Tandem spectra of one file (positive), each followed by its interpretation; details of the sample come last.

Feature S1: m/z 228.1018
80.050 5 = C5H6N+ / 86.097 9 / 87.095 1 / 87.100 6 / 93.070 1 = C7H9+ / 94.065 3 = C6H8N+ / 105.070 3 = C8H9+ / 107.049 7 = C7H7O+ / 108.045 2 = C6H6NO+ / 114.091 1 / 121.065 22 = C8H9O+ / 133.065 10 = C9H9O+ / 147.044 2 = C9H7O2+ / 155.162 3 / 183.080 2 = C13H11O+ / 183.158 2 / 185.083 2 / 198.091 2 = C13H12NO+ / 200.107 33 = C13H14NO+ / 200.128 1 / 200.183 2 / 228.102 100 = C14H14NO2+ precursor
Interpretation: The ion is C14H14NO2+. RT 394 s.

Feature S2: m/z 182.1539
57.034 6 = C3H5O+ / 67.055 6 = C5H7+ / 69.070 7 = C5H9+ / 70.066 3 / 71.086 6 = C5H11+ / 79.055 3 / 81.070 8 = C6H9+ / 84.081 5 = C5H10N+ / 86.097 9 = C5H12N+ / 94.065 5 = C6H8N+ / 95.049 7 = C6H7O+ / 95.086 3 / 97.065 3 / 98.060 7 = C5H8NO+ / 98.097 100 = C6H12N+ / 108.081 8 = C7H10N+ / 112.076 3 / 122.096 4 = C8H12N+ / 126.091 7 = C7H12NO+ / 140.107 3 / 154.159 4 / 164.107 34 / 164.143 6 = C11H18N+ / 182.154 47 = C11H20NO+ precursor
Interpretation: The ion is C11H20NO+. Possibly formed in the source. RT 398 s.

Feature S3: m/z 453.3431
86.097 64 = C5H12N+ / 114.091 8 = C6H12NO+ / 154.159 8 = C10H20N+ / 182.154 25 = C11H20NO+ / 199.180 10 = C11H23N2O+ / 227.175 100 = C12H23N2O2+
Interpretation: The ion is C24H45N4O4+. Likely class: Carboxylic acids and derivatives. RT 397 s.

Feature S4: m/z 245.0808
50.954 3 / 55.019 4 / 70.066 23 / 98.060 6 / 105.034 9 = C7H5O+ / 120.081 24 / 121.028 8 = C7H5O2+ / 128.062 26 = C10H8+• / 129.069 4 / 131.086 4 = C10H11+ / 143.086 57 = C11H11+ / 153.070 12 = C12H9+ / 154.074 5 / 155.086 56 = C12H11+ / 157.066 5 = C11H9O+ / 169.065 4 = C12H9O+ / 171.080 44 = C12H11O+ / 181.065 6 = C13H9O+ / 199.075 100 = C13H11O2+ / 245.081 4 = C14H13O4+ precursor
Interpretation: Formula only (level 4): C14H12O4, [M+H]+. RT 407 s.

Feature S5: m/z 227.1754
72.045 6 = C3H6NO+ / 86.097 100 = C5H12N+ / 98.097 4 = C6H12N+ / 114.092 16 = C6H12NO+ / 154.159 15 = C10H20N+ / 182.154 25 = C11H20NO+ / 199.180 9 = C11H23N2O+ / 227.175 26 = C12H23N2O2+ precursor
Interpretation: The ion is C12H23N2O2+. Likely class: Carboxylic acids and derivatives. RT 394 s.

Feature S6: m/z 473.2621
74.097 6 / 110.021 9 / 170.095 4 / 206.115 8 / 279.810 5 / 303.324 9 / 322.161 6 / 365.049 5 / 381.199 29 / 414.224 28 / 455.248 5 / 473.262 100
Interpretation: Unknown. RT 411 s.

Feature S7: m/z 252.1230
69.070 9 = C5H9+ / 70.027 5 / 74.094 6 / 93.070 6 = C7H9+ / 104.107 9 = C5H14NO+ / 121.065 85 = C8H9O+ / 138.091 22 = C8H12NO+ / 164.070 7 = C9H10NO2+ / 188.107 7 = C12H14NO+ / 206.117 100 = C12H16NO2+ / 221.196 17 / 234.113 53 = C13H16NO3+ / 252.123 8 = C13H18NO4+ precursor
Interpretation: Ion C13H18NO4+, likely [M+H]+ of C13H17NO4; structure open. Likely class: Phenols. RT 411 s.
Possible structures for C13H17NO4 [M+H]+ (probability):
- 5-[2-(4-hydroxyphenyl)ethylamino]-5-oxopentanoic acid, O=C(O)CCCC(=O)NCCc1ccc(O)cc1 (in silico): 0.20
- something else: 0.80

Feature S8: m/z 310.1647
59.050 13 = C3H7O+ / 88.076 4 = C4H10NO+ / 91.055 4 = C7H7+ / 93.070 5 = C7H9+ / 94.065 5 = C6H8N+ / 97.029 4 = C5H5O2+ / 101.059 4 = C5H9O2+ / 108.081 13 = C7H10N+ / 109.089 6 / 119.086 17 = C9H11+ / 121.101 4 / 129.054 10 = C6H9O3+ / 136.112 34 = C9H14N+ / 161.096 4 = C11H13O+ / 162.092 6 = C10H12NO+ / 164.107 17 = C10H14NO+ / 182.118 100 = C10H16NO2+ / 232.133 7 = C14H18NO2+ / 260.127 5 / 264.159 4 = C15H22NO3+ / 278.136 5
Interpretation: The ion is C16H24NO5+. RT 407 s.

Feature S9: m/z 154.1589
55.055 4 = C4H7+ / 55.935 3 / 56.050 9 = C3H6N+ / 56.965 13 / 57.071 6 = C4H9+ / 67.055 4 = C5H7+ / 69.070 47 = C5H9+ / 70.065 4 = C4H8N+ / 71.086 36 = C5H11+ / 71.930 3 / 72.081 4 = C4H10N+ / 81.070 7 = C6H9+ / 83.086 3 = C6H11+ / 84.081 16 = C5H10N+ / 86.097 19 = C5H12N+ / 95.086 10 = C7H11+ / 96.081 6 = C6H10N+ / 98.097 65 = C6H12N+ / 109.958 4 / 112.112 28 = C7H14N+ / 130.052 3 / 136.076 9 / 154.159 100 = C10H20N+ precursor
Interpretation: The ion is C10H20N+. RT 399 s.

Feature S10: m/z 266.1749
68.050 4 = C4H6N+ / 69.070 4 / 70.066 8 = C4H8N+ / 79.055 4 / 86.097 7 = C5H12N+ / 91.054 4 / 93.070 11 = C7H9+ / 94.066 15 = C6H8N+ / 107.086 10 = C8H11+ / 109.065 16 = C7H9O+ / 110.096 6 = C7H12N+ / 115.054 6 = C9H7+ / 117.070 31 = C9H9+ / 132.101 4 = C6H14NO2+ / 134.096 8 = C9H12N+ / 135.081 100 = C9H11O+ / 152.107 53 = C9H14NO+ / 227.176 4 / 241.085 5 / 264.160 4 / 266.174 11 = C15H24NO3+ precursor
Interpretation: The ion is C15H24NO3+. RT 398 s.

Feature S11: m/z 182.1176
57.986 6 / 68.050 29 = C4H6N+ / 69.070 21 = C5H9+ / 80.050 56 = C5H6N+ / 82.066 7 = C5H8N+ / 94.065 17 = C6H8N+ / 98.097 45 = C6H12N+ / 108.081 18 = C7H10N+ / 109.089 7 / 114.055 12 = C5H8NO2+ / 116.966 30 / 126.055 11 = C6H8NO2+ / 126.091 7 = C7H12NO+ / 136.074 6 / 136.112 100 = C9H14N+ / 139.982 29 / 158.976 11 / 164.016 9 / 164.106 16 = C10H14NO+ / 176.981 14 / 182.118 54 = C10H16NO2+ precursor
Interpretation: The ion is C10H16NO2+. Likely class: Carboxylic acids and derivatives. RT 406 s.

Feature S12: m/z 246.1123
80.050 9 = C5H6N+ / 93.070 6 = C7H9+ / 94.065 4 / 107.049 7 = C7H7O+ / 108.045 3 / 121.065 100 = C8H9O+ / 133.065 8 = C9H9O+ / 188.107 7 = C12H14NO+ / 200.107 37 = C13H14NO+ / 228.102 47 = C14H14NO2+
Interpretation: The ion is C14H16NO3+. RT 397 s.

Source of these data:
Species: Bacillus subtilis and Botrytis cinerea
Instrument: Q Exactive HF
Study design: Native metabolomics of exometabolomes from Bacillus subtilis, Botrytis cinerea and their co-culture, probed with Bacillus extracellular matrix proteins. The design compares the co-culture with each monoculture to study antagonism.
Method: native metabolomics, Q Exactive HF
Treatment: co-culture
Data set: 20220712- Native metabolomics
